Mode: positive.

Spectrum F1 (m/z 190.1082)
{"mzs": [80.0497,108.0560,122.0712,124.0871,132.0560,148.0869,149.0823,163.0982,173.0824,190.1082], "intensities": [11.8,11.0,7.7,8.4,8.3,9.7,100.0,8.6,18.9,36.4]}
Composition C9H12N5+; not identified further. Retention time: 423 s.
Annotated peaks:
- 80.0497 C5H6N+
- 108.0560 C5H6N3+ loss of C4H6N2
- 122.0712 C6H8N3+ loss of C3H4N2
- 124.0871 C6H10N3+ loss of C3H2N2
- 132.0560 C7H6N3+ loss of C2H6N2
- 148.0869 C8H10N3+ loss of CH2N2
- 149.0823 C7H9N4+ loss of C2H3N
- 163.0982 C8H11N4+ loss of HCN
- 173.0824 C9H9N4+ loss of NH3
- 190.1082 C9H12N5+ precursor

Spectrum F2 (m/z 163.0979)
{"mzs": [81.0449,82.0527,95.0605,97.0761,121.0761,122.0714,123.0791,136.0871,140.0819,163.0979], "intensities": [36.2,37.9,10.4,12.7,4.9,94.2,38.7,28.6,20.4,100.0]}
Composition C8H11N4+; not identified further. Retention time: 416 s.
Annotated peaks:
- 81.0449 C4H5N2+ loss of C4H6N2
- 95.0605 C5H7N2+ loss of C3H4N2
- 97.0761 C5H9N2+ loss of C3H2N2
- 121.0761 C7H9N2+ loss of CH2N2
- 122.0714 C6H8N3+ loss of C2H3N
- 123.0791 C6H9N3+•
- 136.0871 C7H10N3+ loss of HCN
- 163.0979 C8H11N4+ precursor

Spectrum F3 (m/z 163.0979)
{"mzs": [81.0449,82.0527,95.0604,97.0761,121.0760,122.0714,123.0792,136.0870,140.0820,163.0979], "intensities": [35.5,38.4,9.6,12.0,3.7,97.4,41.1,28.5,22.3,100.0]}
Composition C8H11N4+; not identified further. Retention time: 421 s.
Annotated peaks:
- 81.0449 C4H5N2+ loss of C4H6N2
- 95.0604 C5H7N2+ loss of C3H4N2
- 97.0761 C5H9N2+ loss of C3H2N2
- 122.0714 C6H8N3+ loss of C2H3N
- 123.0792 C6H9N3+•
- 136.0870 C7H10N3+ loss of HCN
- 163.0979 C8H11N4+ precursor

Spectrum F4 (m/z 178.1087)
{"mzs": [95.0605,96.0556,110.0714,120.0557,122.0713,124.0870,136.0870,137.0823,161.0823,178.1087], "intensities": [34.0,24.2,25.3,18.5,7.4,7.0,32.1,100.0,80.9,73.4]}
Composition C8H12N5+; not identified further. Retention time: 417 s.
Annotated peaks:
- 95.0605 C5H7N2+ loss of C3H5N3
- 96.0556 C4H6N3+ loss of C4H6N2
- 110.0714 C5H8N3+ loss of C3H4N2
- 120.0557 C6H6N3+ loss of C2H6N2
- 122.0713 C6H8N3+ loss of C2H4N2
- 124.0870 C6H10N3+ loss of C2H2N2
- 136.0870 C7H10N3+ loss of CH2N2
- 137.0823 C6H9N4+ loss of C2H3N
- 161.0823 C8H9N4+ loss of NH3
- 178.1087 C8H12N5+ precursor

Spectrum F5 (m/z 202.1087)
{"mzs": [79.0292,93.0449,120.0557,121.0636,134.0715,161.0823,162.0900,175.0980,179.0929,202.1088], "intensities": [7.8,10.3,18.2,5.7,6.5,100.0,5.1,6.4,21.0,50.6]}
Composition C10H12N5+; not identified further. Retention time: 415 s.
Annotated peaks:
- 79.0292 C4H3N2+
- 93.0449 C5H5N2+
- 120.0557 C6H6N3+ loss of C4H6N2
- 134.0715 C7H8N3+ loss of C3H4N2
- 161.0823 C8H9N4+ loss of C2H3N
- 175.0980 C9H11N4+ loss of HCN
- 202.1088 C10H12N5+ precursor

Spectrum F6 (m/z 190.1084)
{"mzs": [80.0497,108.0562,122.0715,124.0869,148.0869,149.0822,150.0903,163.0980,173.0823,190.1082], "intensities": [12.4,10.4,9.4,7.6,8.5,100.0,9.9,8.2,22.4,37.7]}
Composition C9H12N5+; not identified further. Retention time: 408 s.
Annotated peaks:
- 80.0497 C5H6N+
- 108.0562 C5H6N3+ loss of C4H6N2
- 122.0715 C6H8N3+ loss of C3H4N2
- 124.0869 C6H10N3+ loss of C3H2N2
- 148.0869 C8H10N3+ loss of CH2N2
- 149.0822 C7H9N4+ loss of C2H3N
- 163.0980 C8H11N4+ loss of HCN
- 173.0823 C9H9N4+ loss of NH3
- 190.1082 C9H12N5+ precursor

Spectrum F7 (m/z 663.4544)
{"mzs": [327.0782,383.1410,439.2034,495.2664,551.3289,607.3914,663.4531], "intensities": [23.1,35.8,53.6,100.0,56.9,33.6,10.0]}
Tris(2,4-di-tert-butylphenyl)phosphate, C42H63O4P, [M+H]+, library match (level 2). SMILES c1c(C(C)(C)C)ccc(OP(=O)(Oc2ccc(C(C)(C)C)cc2C(C)(C)C)Oc2ccc(C(C)(C)C)cc2C(C)(C)C)c1C(C)(C)C. Retention time: 408 s.
Annotated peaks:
- 383.1410 C22H24O4P+
- 439.2034 C26H32O4P+
- 495.2664 C30H40O4P+
- 551.3289 C34H48O4P+
- 607.3914 C38H56O4P+ loss of C4H8
- 663.4531 C42H64O4P+ precursor

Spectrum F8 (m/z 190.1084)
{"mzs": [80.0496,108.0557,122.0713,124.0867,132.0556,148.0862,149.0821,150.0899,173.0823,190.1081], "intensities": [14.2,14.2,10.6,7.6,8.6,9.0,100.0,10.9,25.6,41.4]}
Composition C9H12N5+; not identified further. Retention time: 413 s.
Annotated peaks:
- 80.0496 C5H6N+
- 108.0557 C5H6N3+ loss of C4H6N2
- 122.0713 C6H8N3+ loss of C3H4N2
- 124.0867 C6H10N3+ loss of C3H2N2
- 132.0556 C7H6N3+ loss of C2H6N2
- 148.0862 C8H10N3+ loss of CH2N2
- 149.0821 C7H9N4+ loss of C2H3N
- 150.0899 C7H10N4+•
- 173.0823 C9H9N4+ loss of NH3
- 190.1081 C9H12N5+ precursor

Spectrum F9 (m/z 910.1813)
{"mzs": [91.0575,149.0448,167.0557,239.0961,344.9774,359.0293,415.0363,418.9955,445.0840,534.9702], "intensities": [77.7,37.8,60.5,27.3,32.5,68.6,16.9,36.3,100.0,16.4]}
No confident match or formula. Retention time: 426 s.

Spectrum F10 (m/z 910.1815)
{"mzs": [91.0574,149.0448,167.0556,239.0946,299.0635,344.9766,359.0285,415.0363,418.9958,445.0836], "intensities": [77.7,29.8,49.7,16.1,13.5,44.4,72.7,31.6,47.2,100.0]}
No annotation. Retention time: 420 s.

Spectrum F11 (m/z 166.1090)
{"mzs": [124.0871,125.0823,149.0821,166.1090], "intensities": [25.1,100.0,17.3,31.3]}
Composition C7H12N5+; not identified further. Retention time: 414 s.
Annotated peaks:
- 124.0871 C6H10N3+ loss of CH2N2
- 125.0823 C5H9N4+ loss of C2H3N
- 149.0821 C7H9N4+ loss of NH3
- 166.1090 C7H12N5+ precursor

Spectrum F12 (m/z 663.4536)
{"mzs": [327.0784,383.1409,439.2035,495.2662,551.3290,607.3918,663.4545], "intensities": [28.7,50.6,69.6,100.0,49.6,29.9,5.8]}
Unknown. Retention time: 403 s.

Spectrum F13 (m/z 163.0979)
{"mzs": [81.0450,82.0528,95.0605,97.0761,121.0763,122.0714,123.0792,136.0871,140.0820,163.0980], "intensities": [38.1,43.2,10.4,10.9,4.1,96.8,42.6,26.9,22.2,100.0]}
Composition C8H11N4+; not identified further. Retention time: 405 s.
Annotated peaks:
- 81.0450 C4H5N2+ loss of C4H6N2
- 95.0605 C5H7N2+ loss of C3H4N2
- 97.0761 C5H9N2+ loss of C3H2N2
- 121.0763 C7H9N2+ loss of CH2N2
- 122.0714 C6H8N3+ loss of C2H3N
- 123.0792 C6H9N3+•
- 136.0871 C7H10N3+ loss of HCN
- 163.0980 C8H11N4+ precursor

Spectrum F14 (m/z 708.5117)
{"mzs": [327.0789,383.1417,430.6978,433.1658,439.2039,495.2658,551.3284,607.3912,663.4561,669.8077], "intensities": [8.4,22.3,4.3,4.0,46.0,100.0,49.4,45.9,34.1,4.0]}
No confident match or formula. Retention time: 415 s.

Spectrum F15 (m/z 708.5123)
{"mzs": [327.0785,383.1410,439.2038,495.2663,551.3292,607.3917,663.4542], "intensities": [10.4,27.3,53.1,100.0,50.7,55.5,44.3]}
No confident match or formula. Retention time: 410 s.

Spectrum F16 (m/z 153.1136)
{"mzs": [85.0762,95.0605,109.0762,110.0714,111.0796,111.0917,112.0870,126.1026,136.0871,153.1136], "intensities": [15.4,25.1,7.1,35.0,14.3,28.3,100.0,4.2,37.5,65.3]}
Composition C7H13N4+; not identified further. Retention time: 409 s.
Annotated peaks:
- 85.0762 C4H9N2+ loss of C3H4N2
- 95.0605 C5H7N2+ loss of C2H6N2
- 109.0762 C6H9N2+ loss of CH4N2
- 110.0714 C5H8N3+ loss of C2H5N
- 111.0917 C6H11N2+ loss of CH2N2
- 112.0870 C5H10N3+ loss of C2H3N
- 126.1026 C6H12N3+ loss of HCN
- 136.0871 C7H10N3+ loss of NH3
- 153.1136 C7H13N4+ precursor

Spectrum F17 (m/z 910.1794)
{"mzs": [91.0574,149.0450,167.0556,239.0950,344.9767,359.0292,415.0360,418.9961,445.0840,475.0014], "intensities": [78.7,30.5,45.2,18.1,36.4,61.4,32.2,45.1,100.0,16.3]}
Not annotated. Retention time: 420 s.

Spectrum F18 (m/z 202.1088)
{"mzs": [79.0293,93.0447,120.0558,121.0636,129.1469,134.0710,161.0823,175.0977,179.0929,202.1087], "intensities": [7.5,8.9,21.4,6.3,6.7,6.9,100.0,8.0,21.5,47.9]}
Composition C10H12N5+; not identified further. Retention time: 420 s.
Annotated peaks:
- 79.0293 C4H3N2+
- 93.0447 C5H5N2+
- 120.0558 C6H6N3+ loss of C4H6N2
- 134.0710 C7H8N3+ loss of C3H4N2
- 161.0823 C8H9N4+ loss of C2H3N
- 175.0977 C9H11N4+ loss of HCN
- 202.1087 C10H12N5+ precursor

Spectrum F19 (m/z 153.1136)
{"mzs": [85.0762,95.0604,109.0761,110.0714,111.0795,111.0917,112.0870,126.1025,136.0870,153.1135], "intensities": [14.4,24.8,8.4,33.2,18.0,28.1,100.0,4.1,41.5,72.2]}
Composition C7H13N4+; not identified further. Retention time: 415 s.
Annotated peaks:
- 85.0762 C4H9N2+ loss of C3H4N2
- 95.0604 C5H7N2+ loss of C2H6N2
- 109.0761 C6H9N2+ loss of CH4N2
- 110.0714 C5H8N3+ loss of C2H5N
- 111.0917 C6H11N2+ loss of CH2N2
- 112.0870 C5H10N3+ loss of C2H3N
- 126.1025 C6H12N3+ loss of HCN
- 136.0870 C7H10N3+ loss of NH3
- 153.1135 C7H13N4+ precursor

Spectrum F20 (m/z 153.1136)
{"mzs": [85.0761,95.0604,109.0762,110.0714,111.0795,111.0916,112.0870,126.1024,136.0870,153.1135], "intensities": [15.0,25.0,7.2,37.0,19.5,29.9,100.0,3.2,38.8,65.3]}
Composition C7H13N4+; not identified further. Retention time: 404 s.
Annotated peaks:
- 85.0761 C4H9N2+ loss of C3H4N2
- 95.0604 C5H7N2+ loss of C2H6N2
- 109.0762 C6H9N2+ loss of CH4N2
- 110.0714 C5H8N3+ loss of C2H5N
- 111.0916 C6H11N2+ loss of CH2N2
- 112.0870 C5H10N3+ loss of C2H3N
- 136.0870 C7H10N3+ loss of NH3
- 153.1135 C7H13N4+ precursor

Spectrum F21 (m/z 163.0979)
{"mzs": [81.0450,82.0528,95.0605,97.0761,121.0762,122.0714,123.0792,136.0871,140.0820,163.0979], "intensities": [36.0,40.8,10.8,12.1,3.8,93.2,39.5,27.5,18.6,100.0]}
Composition C8H11N4+; not identified further. Retention time: 410 s.
Annotated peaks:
- 81.0450 C4H5N2+ loss of C4H6N2
- 95.0605 C5H7N2+ loss of C3H4N2
- 97.0761 C5H9N2+ loss of C3H2N2
- 121.0762 C7H9N2+ loss of CH2N2
- 122.0714 C6H8N3+ loss of C2H3N
- 123.0792 C6H9N3+•
- 136.0871 C7H10N3+ loss of HCN
- 163.0979 C8H11N4+ precursor

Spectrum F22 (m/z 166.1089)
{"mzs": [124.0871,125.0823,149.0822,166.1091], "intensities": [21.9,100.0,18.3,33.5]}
Composition C7H12N5+; not identified further. Retention time: 425 s.
Annotated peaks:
- 124.0871 C6H10N3+ loss of CH2N2
- 125.0823 C5H9N4+ loss of C2H3N
- 149.0822 C7H9N4+ loss of NH3
- 166.1091 C7H12N5+ precursor

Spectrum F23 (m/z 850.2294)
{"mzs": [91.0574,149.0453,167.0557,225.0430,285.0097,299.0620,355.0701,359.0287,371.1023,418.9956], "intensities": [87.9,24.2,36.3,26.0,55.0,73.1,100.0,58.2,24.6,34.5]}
No annotation. Retention time: 423 s.

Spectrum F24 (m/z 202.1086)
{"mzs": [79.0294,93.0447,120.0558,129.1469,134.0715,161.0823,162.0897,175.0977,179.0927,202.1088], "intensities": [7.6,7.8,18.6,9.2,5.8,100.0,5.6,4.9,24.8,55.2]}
Composition C10H12N5+; not identified further. Retention time: 404 s.
Annotated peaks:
- 79.0294 C4H3N2+
- 93.0447 C5H5N2+
- 120.0558 C6H6N3+ loss of C4H6N2
- 134.0715 C7H8N3+ loss of C3H4N2
- 161.0823 C8H9N4+ loss of C2H3N
- 175.0977 C9H11N4+ loss of HCN
- 202.1088 C10H12N5+ precursor

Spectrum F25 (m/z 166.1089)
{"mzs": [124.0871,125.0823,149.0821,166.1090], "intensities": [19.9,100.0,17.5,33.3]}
Composition C7H12N5+; not identified further. Retention time: 420 s.
Annotated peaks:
- 124.0871 C6H10N3+ loss of CH2N2
- 125.0823 C5H9N4+ loss of C2H3N
- 149.0821 C7H9N4+ loss of NH3
- 166.1090 C7H12N5+ precursor

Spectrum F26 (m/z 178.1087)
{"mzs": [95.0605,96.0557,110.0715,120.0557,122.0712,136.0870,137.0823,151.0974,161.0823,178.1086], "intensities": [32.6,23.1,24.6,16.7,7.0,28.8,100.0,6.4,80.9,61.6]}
Composition C8H12N5+; not identified further. Retention time: 407 s.
Annotated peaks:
- 95.0605 C5H7N2+ loss of C3H5N3
- 96.0557 C4H6N3+ loss of C4H6N2
- 110.0715 C5H8N3+ loss of C3H4N2
- 120.0557 C6H6N3+ loss of C2H6N2
- 122.0712 C6H8N3+ loss of C2H4N2
- 136.0870 C7H10N3+ loss of CH2N2
- 137.0823 C6H9N4+ loss of C2H3N
- 151.0974 C7H11N4+ loss of HCN
- 161.0823 C8H9N4+ loss of NH3
- 178.1086 C8H12N5+ precursor

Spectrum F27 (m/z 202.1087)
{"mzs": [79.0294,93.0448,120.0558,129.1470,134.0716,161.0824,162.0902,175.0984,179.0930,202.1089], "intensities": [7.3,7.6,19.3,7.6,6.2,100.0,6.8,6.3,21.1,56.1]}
Composition C10H12N5+; not identified further. Retention time: 409 s.
Annotated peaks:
- 79.0294 C4H3N2+
- 93.0448 C5H5N2+
- 120.0558 C6H6N3+ loss of C4H6N2
- 134.0716 C7H8N3+ loss of C3H4N2
- 161.0824 C8H9N4+ loss of C2H3N
- 175.0984 C9H11N4+ loss of HCN
- 202.1089 C10H12N5+ precursor

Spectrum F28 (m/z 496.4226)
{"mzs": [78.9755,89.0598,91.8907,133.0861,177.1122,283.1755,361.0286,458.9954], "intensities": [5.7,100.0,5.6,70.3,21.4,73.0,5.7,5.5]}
Ion C26H58NO7+, likely [M+NH4]+ of C26H54O7; structure open. Class: Organooxygen compounds. Retention time: 405 s.
Possible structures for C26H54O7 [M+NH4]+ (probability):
- 3,6,9,12,15,18-Hexaoxadotriacontan-1-ol, CCCCCCCCCCCCCCOCCOCCOCCOCCOCCOCCO (0.30)
- CCCCCCCCCCCCC(C)OCCOCCOCCOCCOCCOCCO (in silico) (0.07)
- something else (0.63)
Annotated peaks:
- 283.1755 C12H27O7+

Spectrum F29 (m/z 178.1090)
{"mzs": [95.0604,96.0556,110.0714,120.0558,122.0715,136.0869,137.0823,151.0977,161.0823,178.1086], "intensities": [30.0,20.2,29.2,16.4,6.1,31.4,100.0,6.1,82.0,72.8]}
Composition C8H12N5+; not identified further. Retention time: 412 s.
Annotated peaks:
- 95.0604 C5H7N2+ loss of C3H5N3
- 96.0556 C4H6N3+ loss of C4H6N2
- 110.0714 C5H8N3+ loss of C3H4N2
- 120.0558 C6H6N3+ loss of C2H6N2
- 122.0715 C6H8N3+ loss of C2H4N2
- 136.0869 C7H10N3+ loss of CH2N2
- 137.0823 C6H9N4+ loss of C2H3N
- 151.0977 C7H11N4+ loss of HCN
- 161.0823 C8H9N4+ loss of NH3
- 178.1086 C8H12N5+ precursor

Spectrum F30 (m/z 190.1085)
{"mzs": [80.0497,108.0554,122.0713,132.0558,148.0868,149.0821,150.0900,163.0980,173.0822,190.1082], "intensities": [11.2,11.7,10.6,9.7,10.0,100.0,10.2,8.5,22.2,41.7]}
Composition C9H12N5+; not identified further. Retention time: 418 s.
Annotated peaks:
- 80.0497 C5H6N+
- 108.0554 C5H6N3+ loss of C4H6N2
- 122.0713 C6H8N3+ loss of C3H4N2
- 132.0558 C7H6N3+ loss of C2H6N2
- 148.0868 C8H10N3+ loss of CH2N2
- 149.0821 C7H9N4+ loss of C2H3N
- 150.0900 C7H10N4+•
- 163.0980 C8H11N4+ loss of HCN
- 173.0822 C9H9N4+ loss of NH3
- 190.1082 C9H12N5+ precursor

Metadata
Instrument: Q Exactive
Study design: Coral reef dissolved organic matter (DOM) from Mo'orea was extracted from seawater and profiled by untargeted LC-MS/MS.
This injection: method: Q Exactive LC-MS/MS, PPL extract; run type: blank
Data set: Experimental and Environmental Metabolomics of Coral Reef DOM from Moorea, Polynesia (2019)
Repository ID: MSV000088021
